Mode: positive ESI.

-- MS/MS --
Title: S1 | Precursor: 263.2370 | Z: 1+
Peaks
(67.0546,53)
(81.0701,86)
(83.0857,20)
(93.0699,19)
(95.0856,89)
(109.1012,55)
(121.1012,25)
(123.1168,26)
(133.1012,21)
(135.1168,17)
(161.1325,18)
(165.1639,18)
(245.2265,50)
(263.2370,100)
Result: Composition C18H31O+; not identified further. Class: Fatty Acyls. Retention time: 7.4 min.
Annotated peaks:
- 67.0546: C5H7+
- 81.0701: C6H9+
- 83.0857: C6H11+
- 93.0699: C7H9+
- 95.0856: C7H11+
- 109.1012: C8H13+
- 161.1325: C12H17+
- 165.1639: C12H21+
- 245.2265: C18H29+
- 263.2370: precursor

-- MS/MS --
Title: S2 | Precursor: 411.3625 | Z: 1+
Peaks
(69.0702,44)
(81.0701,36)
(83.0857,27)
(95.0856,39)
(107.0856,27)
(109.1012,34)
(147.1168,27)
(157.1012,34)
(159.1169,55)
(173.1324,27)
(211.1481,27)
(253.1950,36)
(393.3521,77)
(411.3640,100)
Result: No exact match. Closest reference: 7alpha-Hydroxycholesterol, CC(C)CCCC(C)C1CCC2C3C(O)C=C4CC(O)CCC4(C)C3CCC12C ([M+H-H2O]+ 385.3465), shifted by +26.0157 (+C2H2). Ion formula C29H47O+. Suggests C2H2 more (two carbons and a double bond). Treat the relationship as a lead only. Retention time: 6.8 min.
Annotated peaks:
- 69.0702: C5H9+
- 81.0701: C6H9+
- 83.0857: C6H11+
- 95.0856: C7H11+
- 107.0856: C8H11+
- 109.1012: C8H13+
- 157.1012: C12H13+
- 159.1169: C12H15+
- 173.1324: C13H17+
- 211.1481: C16H19+
- 253.1950: C19H25+
- 393.3521: C29H45+
- 411.3640: precursor

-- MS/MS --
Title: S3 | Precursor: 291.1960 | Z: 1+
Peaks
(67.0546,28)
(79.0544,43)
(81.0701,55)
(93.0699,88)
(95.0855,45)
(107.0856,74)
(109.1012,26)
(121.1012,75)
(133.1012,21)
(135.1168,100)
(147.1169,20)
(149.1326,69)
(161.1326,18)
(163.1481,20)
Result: Composition C18H27O3+; not identified further. Retention time: 6.9 min.
Annotated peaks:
- 67.0546: C5H7+
- 79.0544: C6H7+
- 81.0701: C6H9+
- 93.0699: C7H9+
- 95.0855: C7H11+
- 107.0856: C8H11+
- 109.1012: C8H13+
- 149.1326: C11H17+
- 161.1326: C12H17+
- 163.1481: C12H19+

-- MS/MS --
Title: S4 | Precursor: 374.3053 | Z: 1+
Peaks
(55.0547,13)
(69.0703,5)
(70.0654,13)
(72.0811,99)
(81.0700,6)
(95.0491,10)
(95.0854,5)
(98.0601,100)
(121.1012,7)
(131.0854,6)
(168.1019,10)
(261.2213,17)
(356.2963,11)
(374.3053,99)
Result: Composition C24H40NO2+; not identified further. Retention time: 7.5 min.
Annotated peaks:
- 55.0547: C4H7+
- 69.0703: C5H9+
- 70.0654: C4H8N+
- 72.0811: C4H10N+
- 81.0700: C6H9+
- 95.0491: C6H7O+
- 95.0854: C7H11+
- 98.0601: C5H8NO+
- 131.0854: C10H11+
- 168.1019: C9H14NO2+
- 261.2213: C18H29O+
- 374.3053: precursor

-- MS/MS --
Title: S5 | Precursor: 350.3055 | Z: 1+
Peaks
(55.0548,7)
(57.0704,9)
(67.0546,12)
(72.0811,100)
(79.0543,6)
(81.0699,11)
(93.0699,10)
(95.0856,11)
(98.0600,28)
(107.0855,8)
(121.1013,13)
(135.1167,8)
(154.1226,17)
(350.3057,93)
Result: C22H40NO2+; most likely C22H39NO2 as [M+H]+. No structure assigned. Retention time: 7.5 min.
Annotated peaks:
- 55.0548: C4H7+
- 57.0704: C4H9+
- 67.0546: C5H7+
- 72.0811: C4H10N+
- 79.0543: C6H7+
- 81.0699: C6H9+
- 93.0699: C7H9+
- 95.0856: C7H11+
- 98.0600: C5H8NO+
- 107.0855: C8H11+
- 154.1226: C9H16NO+
- 350.3057: precursor

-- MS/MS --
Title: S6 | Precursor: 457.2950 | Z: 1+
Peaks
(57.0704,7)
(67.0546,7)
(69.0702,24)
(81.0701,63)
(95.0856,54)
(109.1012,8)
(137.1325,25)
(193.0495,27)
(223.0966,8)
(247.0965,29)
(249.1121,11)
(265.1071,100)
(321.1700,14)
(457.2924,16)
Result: Composition C28H41O5+; not identified further. Retention time: 7.0 min.
Annotated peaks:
- 57.0704: C4H9+
- 67.0546: C5H7+
- 69.0702: C5H9+
- 81.0701: C6H9+
- 95.0856: C7H11+
- 109.1012: C8H13+
- 137.1325: C10H17+
- 193.0495: C10H9O4+
- 223.0966: C12H15O4+
- 247.0965: C14H15O4+
- 249.1121: C14H17O4+
- 265.1071: C14H17O5+
- 321.1700: C18H25O5+
- 457.2924: precursor

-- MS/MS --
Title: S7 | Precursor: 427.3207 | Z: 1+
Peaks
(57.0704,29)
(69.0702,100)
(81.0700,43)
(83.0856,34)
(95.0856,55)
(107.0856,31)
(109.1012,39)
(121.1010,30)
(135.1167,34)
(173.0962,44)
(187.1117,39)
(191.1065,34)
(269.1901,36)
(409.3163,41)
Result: Level 3: related to the [M+H]+ ion of Ergosterol peroxide, CC(C)C(C)C=CC(C)C1CCC2C1(C)CCC1C23C=CC2(CC(O)CCC12C)OO3, with -H2 (-2.0157 Da). So [M+H]+ of C28H42O3. Treat the relationship as a lead only. Retention time: 6.8 min.
Annotated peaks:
- 57.0704: C4H9+
- 69.0702: C5H9+
- 81.0700: C6H9+
- 83.0856: C6H11+
- 95.0856: C7H11+
- 107.0856: C8H11+
- 109.1012: C8H13+
- 173.0962: C12H13O+
- 187.1117: C13H15O+
- 191.1065: C12H15O2+
- 269.1901: C19H25O+

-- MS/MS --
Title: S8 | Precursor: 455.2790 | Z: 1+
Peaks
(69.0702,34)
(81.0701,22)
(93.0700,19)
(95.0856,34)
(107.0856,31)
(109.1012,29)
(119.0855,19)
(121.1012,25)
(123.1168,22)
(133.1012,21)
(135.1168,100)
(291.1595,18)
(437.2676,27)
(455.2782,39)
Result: Ion formula probably C28H39O5+. Another ion of the same compound would help confirm this. Retention time: 7.1 min.
Annotated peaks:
- 69.0702: C5H9+
- 81.0701: C6H9+
- 93.0700: C7H9+
- 95.0856: C7H11+
- 107.0856: C8H11+
- 109.1012: C8H13+
- 119.0855: C9H11+
- 291.1595: C17H23O4+
- 437.2676: C28H37O4+
- 455.2782: precursor

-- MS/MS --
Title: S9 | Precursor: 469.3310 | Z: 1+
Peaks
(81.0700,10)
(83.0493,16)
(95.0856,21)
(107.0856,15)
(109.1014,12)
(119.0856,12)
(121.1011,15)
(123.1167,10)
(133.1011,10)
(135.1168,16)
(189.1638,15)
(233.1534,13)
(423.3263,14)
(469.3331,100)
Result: Composition C30H45O4+; not identified further. Retention time: 6.8 min.
Annotated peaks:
- 81.0700: C6H9+
- 83.0493: C5H7O+
- 95.0856: C7H11+
- 107.0856: C8H11+
- 109.1014: C8H13+
- 119.0856: C9H11+
- 189.1638: C14H21+
- 233.1534: C15H21O2+
- 423.3263: C29H43O2+
- 469.3331: precursor

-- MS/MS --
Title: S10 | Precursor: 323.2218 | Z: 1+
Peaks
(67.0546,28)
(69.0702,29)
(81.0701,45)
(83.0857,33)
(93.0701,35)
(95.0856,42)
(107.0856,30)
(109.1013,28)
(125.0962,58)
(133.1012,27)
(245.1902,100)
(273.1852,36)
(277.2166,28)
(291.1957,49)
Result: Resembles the [M+H-H2O]+ spectrum of FA 18:3;O2 (m/z 293.2111); the precursor differs by +CH2O. Ion formula C19H31O4+. The scaffold is a hypothesis. Retention time: 6.9 min.
Annotated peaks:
- 67.0546: C5H7+
- 69.0702: C5H9+
- 81.0701: C6H9+
- 83.0857: C6H11+
- 93.0701: C7H9+
- 95.0856: C7H11+
- 107.0856: C8H11+
- 109.1013: C8H13+
- 125.0962: C8H13O+

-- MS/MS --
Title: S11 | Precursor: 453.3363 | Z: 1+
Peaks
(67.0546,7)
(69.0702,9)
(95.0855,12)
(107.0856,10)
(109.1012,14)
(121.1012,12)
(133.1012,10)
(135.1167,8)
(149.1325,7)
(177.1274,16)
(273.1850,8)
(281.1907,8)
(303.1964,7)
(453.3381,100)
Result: Composition C30H45O3+; not identified further. Retention time: 7.3 min.
Annotated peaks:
- 67.0546: C5H7+
- 69.0702: C5H9+
- 95.0855: C7H11+
- 107.0856: C8H11+
- 109.1012: C8H13+
- 149.1325: C11H17+
- 177.1274: C12H17O+
- 273.1850: C18H25O2+
- 281.1907: C20H25O+
- 303.1964: C19H27O3+
- 453.3381: precursor

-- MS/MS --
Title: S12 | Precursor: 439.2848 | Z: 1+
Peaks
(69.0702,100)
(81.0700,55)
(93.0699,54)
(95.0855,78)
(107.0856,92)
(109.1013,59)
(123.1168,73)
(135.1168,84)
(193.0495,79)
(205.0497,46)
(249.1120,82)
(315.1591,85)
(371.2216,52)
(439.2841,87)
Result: Ion formula probably C28H39O4+. Retention time: 7.5 min.
Annotated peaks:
- 69.0702: C5H9+
- 81.0700: C6H9+
- 93.0699: C7H9+
- 95.0855: C7H11+
- 107.0856: C8H11+
- 109.1013: C8H13+
- 193.0495: C10H9O4+
- 205.0497: C11H9O4+
- 249.1120: C14H17O4+
- 315.1591: C19H23O4+
- 371.2216: C23H31O4+
- 439.2841: precursor

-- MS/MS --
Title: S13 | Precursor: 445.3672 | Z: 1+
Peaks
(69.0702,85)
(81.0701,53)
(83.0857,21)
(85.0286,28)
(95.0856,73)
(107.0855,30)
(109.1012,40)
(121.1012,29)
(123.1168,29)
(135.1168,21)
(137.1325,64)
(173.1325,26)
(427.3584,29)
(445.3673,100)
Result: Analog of Ergosterol peroxide (CC(C)C(C)C=CC(C)C1CCC2C1(C)CCC1C23C=CC2(CC(O)CCC12C)OO3); mass difference +16.0313, +CH4. Ion C29H49O3+, neutral C29H48O3. Treat the relationship as a lead only. Retention time: 7.1 min.
Annotated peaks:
- 69.0702: C5H9+
- 81.0701: C6H9+
- 83.0857: C6H11+
- 95.0856: C7H11+
- 107.0855: C8H11+
- 109.1012: C8H13+
- 137.1325: C10H17+
- 173.1325: C13H17+
- 427.3584: C29H47O2+
- 445.3673: precursor

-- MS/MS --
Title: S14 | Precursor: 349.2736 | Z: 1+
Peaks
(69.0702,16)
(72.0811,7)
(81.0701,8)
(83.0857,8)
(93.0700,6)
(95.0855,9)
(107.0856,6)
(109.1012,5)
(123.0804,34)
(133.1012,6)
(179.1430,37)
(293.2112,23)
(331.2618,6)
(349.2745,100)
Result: Composition C22H37O3+; not identified further. Retention time: 7.0 min.
Ranked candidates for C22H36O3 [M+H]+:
- 12,15-Epoxy-13,14-dimethyleicosa-10,12,14-trienoic acid, CCCCCc1oc(C=CCCCCCCCCC(=O)O)c(C)c1C, p=0.16
- none of these, p=0.84
Annotated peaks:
- 69.0702: C5H9+
- 81.0701: C6H9+
- 83.0857: C6H11+
- 93.0700: C7H9+
- 95.0855: C7H11+
- 107.0856: C8H11+
- 109.1012: C8H13+
- 123.0804: C8H11O+
- 179.1430: C12H19O+
- 293.2112: C18H29O3+
- 349.2745: precursor

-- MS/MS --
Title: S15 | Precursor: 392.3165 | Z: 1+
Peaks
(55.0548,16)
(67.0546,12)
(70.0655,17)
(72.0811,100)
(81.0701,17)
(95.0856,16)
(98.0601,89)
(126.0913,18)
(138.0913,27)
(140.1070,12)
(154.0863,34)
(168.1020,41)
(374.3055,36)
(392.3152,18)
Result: Composition C24H42NO3+; not identified further. Retention time: 7.3 min.
Annotated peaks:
- 55.0548: C4H7+
- 67.0546: C5H7+
- 70.0655: C4H8N+
- 72.0811: C4H10N+
- 81.0701: C6H9+
- 95.0856: C7H11+
- 98.0601: C5H8NO+
- 126.0913: C7H12NO+
- 138.0913: C8H12NO+
- 140.1070: C8H14NO+
- 154.0863: C8H12NO2+
- 168.1020: C9H14NO2+
- 374.3055: C24H40NO2+
- 392.3152: precursor

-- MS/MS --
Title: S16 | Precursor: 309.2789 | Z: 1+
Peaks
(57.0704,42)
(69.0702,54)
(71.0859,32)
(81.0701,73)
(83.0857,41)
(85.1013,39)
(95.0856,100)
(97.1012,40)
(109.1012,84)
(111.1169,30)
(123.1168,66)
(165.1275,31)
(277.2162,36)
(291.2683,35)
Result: Composition C20H37O2+; not identified further. Retention time: 7.0 min.
Annotated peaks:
- 57.0704: C4H9+
- 69.0702: C5H9+
- 71.0859: C5H11+
- 81.0701: C6H9+
- 83.0857: C6H11+
- 85.1013: C6H13+
- 95.0856: C7H11+
- 97.1012: C7H13+
- 109.1012: C8H13+
- 111.1169: C8H15+
- 165.1275: C11H17O+
- 291.2683: C20H35O+

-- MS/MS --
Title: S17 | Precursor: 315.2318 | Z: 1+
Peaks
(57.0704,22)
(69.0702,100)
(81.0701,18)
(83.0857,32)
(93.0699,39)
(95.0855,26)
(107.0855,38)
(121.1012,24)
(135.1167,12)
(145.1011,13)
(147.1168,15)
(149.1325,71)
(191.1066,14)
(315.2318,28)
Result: Composition C21H31O2+; not identified further. Retention time: 7.5 min.
Annotated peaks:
- 57.0704: C4H9+
- 69.0702: C5H9+
- 81.0701: C6H9+
- 83.0857: C6H11+
- 93.0699: C7H9+
- 95.0855: C7H11+
- 107.0855: C8H11+
- 145.1011: C11H13+
- 149.1325: C11H17+
- 191.1066: C12H15O2+
- 315.2318: precursor

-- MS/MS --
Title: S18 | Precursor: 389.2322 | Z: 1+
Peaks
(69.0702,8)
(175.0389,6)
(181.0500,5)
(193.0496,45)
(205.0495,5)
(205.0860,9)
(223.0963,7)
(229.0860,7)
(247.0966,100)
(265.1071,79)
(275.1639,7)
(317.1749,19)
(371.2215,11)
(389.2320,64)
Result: Composition C23H33O5+; not identified further. Retention time: 6.8 min.
Annotated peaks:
- 69.0702: C5H9+
- 175.0389: C10H7O3+
- 181.0500: C9H9O4+
- 193.0496: C10H9O4+
- 205.0495: C11H9O4+
- 205.0860: C12H13O3+
- 223.0963: C12H15O4+
- 229.0860: C14H13O3+
- 247.0966: C14H15O4+
- 265.1071: C14H17O5+
- 275.1639: C17H23O3+
- 317.1749: C19H25O4+
- 371.2215: C23H31O4+
- 389.2320: precursor

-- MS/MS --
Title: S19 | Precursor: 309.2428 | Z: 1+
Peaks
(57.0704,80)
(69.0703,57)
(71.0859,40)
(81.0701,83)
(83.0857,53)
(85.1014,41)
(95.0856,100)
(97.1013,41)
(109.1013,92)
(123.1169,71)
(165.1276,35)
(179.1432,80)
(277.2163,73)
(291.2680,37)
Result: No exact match. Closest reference: FA 18:1;O methyl ester ([M+H-H2O]+ 295.2632), shifted by +13.9793 (+O -H2). Ion formula C19H33O3+. Likely change: CH2 oxidized to a carbonyl. Treat the relationship as a lead only. Retention time: 7.0 min.
Annotated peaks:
- 57.0704: C4H9+
- 69.0703: C5H9+
- 71.0859: C5H11+
- 81.0701: C6H9+
- 83.0857: C6H11+
- 85.1014: C6H13+
- 95.0856: C7H11+
- 97.1013: C7H13+
- 109.1013: C8H13+
- 165.1276: C11H17O+
- 179.1432: C12H19O+
- 277.2163: C18H29O2+

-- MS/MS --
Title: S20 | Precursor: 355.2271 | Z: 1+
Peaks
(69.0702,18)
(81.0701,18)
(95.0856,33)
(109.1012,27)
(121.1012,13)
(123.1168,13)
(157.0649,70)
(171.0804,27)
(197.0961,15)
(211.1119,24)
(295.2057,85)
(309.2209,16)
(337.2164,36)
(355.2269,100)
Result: Composition C23H31O3+; not identified further. Retention time: 7.0 min.
Ranked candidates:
- Treprostinil, CCCCCC(O)CCC1C(O)CC2Cc3c(cccc3OCC(=O)O)CC21 as [M+H-2H2O]+, p=0.08
- CCCCCC(O)CC=C1CCC2Cc3c(cccc3OCC(=O)O)CC12 as [M+H-H2O]+, p=0.04
- CCCCCCC=C(C)C1C(O)CC2Cc3c(cccc3OC(=O)O)CC21 as [M+H-H2O]+, p=0.03
- none of these, p=0.85
Annotated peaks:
- 69.0702: C5H9+
- 81.0701: C6H9+
- 95.0856: C7H11+
- 109.1012: C8H13+
- 157.0649: C11H9O+
- 171.0804: C12H11O+
- 197.0961: C14H13O+
- 211.1119: C15H15O+
- 295.2057: C21H27O+
- 309.2209: C22H29O+
- 337.2164: C23H29O2+
- 355.2269: precursor

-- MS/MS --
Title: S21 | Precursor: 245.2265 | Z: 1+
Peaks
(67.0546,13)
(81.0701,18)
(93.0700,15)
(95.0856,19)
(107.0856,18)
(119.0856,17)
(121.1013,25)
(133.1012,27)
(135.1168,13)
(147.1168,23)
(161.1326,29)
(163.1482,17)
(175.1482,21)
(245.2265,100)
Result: Composition C18H29+; not identified further. Retention time: 7.4 min.
Annotated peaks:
- 67.0546: C5H7+
- 81.0701: C6H9+
- 93.0700: C7H9+
- 95.0856: C7H11+
- 107.0856: C8H11+
- 119.0856: C9H11+
- 161.1326: C12H17+
- 163.1482: C12H19+
- 175.1482: C13H19+
- 245.2265: precursor

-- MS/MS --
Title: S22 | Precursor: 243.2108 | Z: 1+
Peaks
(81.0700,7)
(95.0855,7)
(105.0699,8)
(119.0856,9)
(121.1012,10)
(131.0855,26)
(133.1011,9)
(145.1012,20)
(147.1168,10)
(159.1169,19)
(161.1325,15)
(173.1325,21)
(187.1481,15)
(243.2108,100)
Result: Composition C18H27+; not identified further. Retention time: 7.3 min.
Annotated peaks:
- 81.0700: C6H9+
- 95.0855: C7H11+
- 105.0699: C8H9+
- 119.0856: C9H11+
- 131.0855: C10H11+
- 145.1012: C11H13+
- 159.1169: C12H15+
- 161.1325: C12H17+
- 173.1325: C13H17+
- 187.1481: C14H19+
- 243.2108: precursor

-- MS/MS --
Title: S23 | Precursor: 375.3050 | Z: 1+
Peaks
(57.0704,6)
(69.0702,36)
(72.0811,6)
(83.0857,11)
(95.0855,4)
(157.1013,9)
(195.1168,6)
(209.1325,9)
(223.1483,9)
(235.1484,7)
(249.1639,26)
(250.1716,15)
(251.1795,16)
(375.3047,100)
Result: Composition C28H39+; not identified further. Retention time: 7.4 min.
Annotated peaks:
- 57.0704: C4H9+
- 69.0702: C5H9+
- 83.0857: C6H11+
- 95.0855: C7H11+
- 157.1013: C12H13+
- 195.1168: C15H15+
- 209.1325: C16H17+
- 223.1483: C17H19+
- 235.1484: C18H19+
- 249.1639: C19H21+
- 250.1716: C19H22+•
- 251.1795: C19H23+
- 375.3047: precursor

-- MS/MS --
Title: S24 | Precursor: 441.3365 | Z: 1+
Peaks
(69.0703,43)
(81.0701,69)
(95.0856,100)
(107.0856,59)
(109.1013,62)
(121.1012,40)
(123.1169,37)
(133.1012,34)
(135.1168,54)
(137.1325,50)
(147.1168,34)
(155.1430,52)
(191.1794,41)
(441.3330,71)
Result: Not annotated. Retention time: 7.1 min.

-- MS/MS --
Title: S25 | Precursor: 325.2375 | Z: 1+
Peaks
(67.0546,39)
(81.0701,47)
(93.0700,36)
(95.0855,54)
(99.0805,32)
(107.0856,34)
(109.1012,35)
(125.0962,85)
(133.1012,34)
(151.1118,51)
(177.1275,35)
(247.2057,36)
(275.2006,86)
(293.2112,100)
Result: C19H33O4+; most likely C19H32O4 as [M+H]+. No structure assigned. Class: Fatty Acyls. Retention time: 7.2 min.
Annotated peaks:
- 67.0546: C5H7+
- 81.0701: C6H9+
- 93.0700: C7H9+
- 95.0855: C7H11+
- 99.0805: C6H11O+
- 107.0856: C8H11+
- 109.1012: C8H13+
- 125.0962: C8H13O+
- 151.1118: C10H15O+
- 177.1275: C12H17O+
- 247.2057: C17H27O+
- 275.2006: C18H27O2+
- 293.2112: C18H29O3+

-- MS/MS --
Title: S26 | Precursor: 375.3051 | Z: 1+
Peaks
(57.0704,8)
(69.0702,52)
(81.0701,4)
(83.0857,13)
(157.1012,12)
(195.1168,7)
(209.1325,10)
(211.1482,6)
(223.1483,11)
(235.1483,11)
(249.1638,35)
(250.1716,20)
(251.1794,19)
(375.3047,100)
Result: Composition C28H39+; not identified further. Retention time: 6.9 min.
Annotated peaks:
- 57.0704: C4H9+
- 69.0702: C5H9+
- 81.0701: C6H9+
- 83.0857: C6H11+
- 157.1012: C12H13+
- 195.1168: C15H15+
- 209.1325: C16H17+
- 211.1482: C16H19+
- 223.1483: C17H19+
- 235.1483: C18H19+
- 249.1638: C19H21+
- 250.1716: C19H22+•
- 251.1794: C19H23+
- 375.3047: precursor

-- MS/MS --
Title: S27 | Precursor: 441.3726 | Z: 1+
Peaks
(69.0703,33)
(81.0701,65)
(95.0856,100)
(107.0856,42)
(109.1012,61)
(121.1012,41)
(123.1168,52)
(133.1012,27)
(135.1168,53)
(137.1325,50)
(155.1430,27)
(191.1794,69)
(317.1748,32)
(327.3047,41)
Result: C30H49O2+; most likely C30H48O2 as [M+H]+. No structure assigned. Retention time: 7.1 min.
Ranked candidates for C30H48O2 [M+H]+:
- allobetulone, CC1(C)CCC23CCC4(C)C(CCC5C6(C)CCC(=O)C(C)(C)C6CCC54C)C2C1OC3, p=0.08
- Canophyllal, CC1C(=O)CCC2C1(C)CCC1C2(C)CCC2(C)C3CC(C)(C)CCC3(C=O)CCC12C, p=0.06
- none of these, p=0.86
Annotated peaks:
- 69.0703: C5H9+
- 81.0701: C6H9+
- 95.0856: C7H11+
- 107.0856: C8H11+
- 109.1012: C8H13+
- 137.1325: C10H17+
- 155.1430: C10H19O+
- 191.1794: C14H23+
- 327.3047: C24H39+

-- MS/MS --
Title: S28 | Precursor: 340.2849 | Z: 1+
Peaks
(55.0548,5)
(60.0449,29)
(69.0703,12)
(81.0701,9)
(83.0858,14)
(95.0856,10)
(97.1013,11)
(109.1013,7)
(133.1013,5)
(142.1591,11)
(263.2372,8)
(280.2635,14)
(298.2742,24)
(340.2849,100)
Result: Composition C20H38NO3+; not identified further. Retention time: 7.3 min.
Annotated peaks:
- 55.0548: C4H7+
- 60.0449: C2H6NO+
- 69.0703: C5H9+
- 81.0701: C6H9+
- 83.0858: C6H11+
- 95.0856: C7H11+
- 97.1013: C7H13+
- 109.1013: C8H13+
- 142.1591: C9H20N+
- 263.2372: C18H31O+
- 280.2635: C18H34NO+
- 298.2742: C18H36NO2+
- 340.2849: precursor

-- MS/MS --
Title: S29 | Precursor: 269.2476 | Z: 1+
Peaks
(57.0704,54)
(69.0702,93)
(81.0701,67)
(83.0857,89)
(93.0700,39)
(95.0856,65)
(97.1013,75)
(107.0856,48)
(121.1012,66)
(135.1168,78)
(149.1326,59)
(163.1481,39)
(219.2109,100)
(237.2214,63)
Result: Composition C17H33O2+; not identified further. Retention time: 7.2 min.
Ranked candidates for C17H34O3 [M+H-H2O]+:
- methyl 7-hydroxyhexadecanoate, CCCCCCCCCC(O)CCCCCC(=O)OC, p=0.07
- methyl 10-hydroxyhexadecanoate, CCCCCCC(O)CCCCCCCCC(=O)OC, p=0.07
- methyl 8-hydroxyhexadecanoate, CCCCCCCCC(O)CCCCCCC(=O)OC, p=0.06
- methyl 6-hydroxyhexadecanoate, CCCCCCCCCCC(O)CCCCC(=O)OC, p=0.05
- methyl 9-hydroxyhexadecanoate, CCCCCCCC(O)CCCCCCCC(=O)OC, p=0.03
- none of these, p=0.72
Annotated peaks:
- 57.0704: C4H9+
- 69.0702: C5H9+
- 81.0701: C6H9+
- 83.0857: C6H11+
- 93.0700: C7H9+
- 95.0856: C7H11+
- 97.1013: C7H13+
- 107.0856: C8H11+
- 219.2109: C16H27+
- 237.2214: C16H29O+

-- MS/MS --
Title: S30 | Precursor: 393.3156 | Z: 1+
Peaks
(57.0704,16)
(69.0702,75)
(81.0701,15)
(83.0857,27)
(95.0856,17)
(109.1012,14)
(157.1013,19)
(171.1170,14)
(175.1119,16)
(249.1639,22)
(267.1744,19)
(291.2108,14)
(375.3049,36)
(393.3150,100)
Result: Composition C28H41O+; not identified further. Retention time: 6.9 min.
Annotated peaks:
- 57.0704: C4H9+
- 69.0702: C5H9+
- 81.0701: C6H9+
- 83.0857: C6H11+
- 95.0856: C7H11+
- 109.1012: C8H13+
- 157.1013: C12H13+
- 171.1170: C13H15+
- 175.1119: C12H15O+
- 249.1639: C19H21+
- 267.1744: C19H23O+
- 291.2108: C22H27+
- 375.3049: C28H39+
- 393.3150: precursor

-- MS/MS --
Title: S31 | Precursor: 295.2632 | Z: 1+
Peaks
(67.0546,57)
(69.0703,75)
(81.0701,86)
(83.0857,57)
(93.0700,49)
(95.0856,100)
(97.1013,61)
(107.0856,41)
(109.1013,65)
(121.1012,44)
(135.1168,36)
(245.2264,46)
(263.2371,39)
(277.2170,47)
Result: Composition C19H35O2+; not identified further. Retention time: 7.5 min.
Annotated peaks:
- 67.0546: C5H7+
- 69.0703: C5H9+
- 81.0701: C6H9+
- 83.0857: C6H11+
- 93.0700: C7H9+
- 95.0856: C7H11+
- 97.1013: C7H13+
- 107.0856: C8H11+
- 109.1013: C8H13+
- 245.2264: C18H29+
- 263.2371: C18H31O+

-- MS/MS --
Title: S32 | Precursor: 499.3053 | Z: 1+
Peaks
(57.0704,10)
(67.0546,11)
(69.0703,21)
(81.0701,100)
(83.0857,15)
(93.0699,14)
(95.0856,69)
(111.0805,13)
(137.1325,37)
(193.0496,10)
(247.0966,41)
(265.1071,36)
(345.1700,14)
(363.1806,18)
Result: Composition C30H43O6+; not identified further. Retention time: 7.4 min.
Annotated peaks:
- 57.0704: C4H9+
- 67.0546: C5H7+
- 69.0703: C5H9+
- 81.0701: C6H9+
- 83.0857: C6H11+
- 93.0699: C7H9+
- 95.0856: C7H11+
- 111.0805: C7H11O+
- 137.1325: C10H17+
- 193.0496: C10H9O4+
- 247.0966: C14H15O4+
- 265.1071: C14H17O5+
- 345.1700: C20H25O5+
- 363.1806: C20H27O6+

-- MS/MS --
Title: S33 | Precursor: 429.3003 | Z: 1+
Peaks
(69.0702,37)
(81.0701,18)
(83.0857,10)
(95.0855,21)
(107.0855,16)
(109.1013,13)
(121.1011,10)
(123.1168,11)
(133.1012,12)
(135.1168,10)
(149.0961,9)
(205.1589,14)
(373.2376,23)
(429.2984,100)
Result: Composition C27H41O4+; not identified further. Retention time: 7.3 min.
Annotated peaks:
- 69.0702: C5H9+
- 81.0701: C6H9+
- 83.0857: C6H11+
- 95.0855: C7H11+
- 107.0855: C8H11+
- 109.1013: C8H13+
- 149.0961: C10H13O+
- 205.1589: C14H21O+
- 373.2376: C23H33O4+
- 429.2984: precursor

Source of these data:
Source given for the study: environmental samples
Instrument: Q Exactive
Sample: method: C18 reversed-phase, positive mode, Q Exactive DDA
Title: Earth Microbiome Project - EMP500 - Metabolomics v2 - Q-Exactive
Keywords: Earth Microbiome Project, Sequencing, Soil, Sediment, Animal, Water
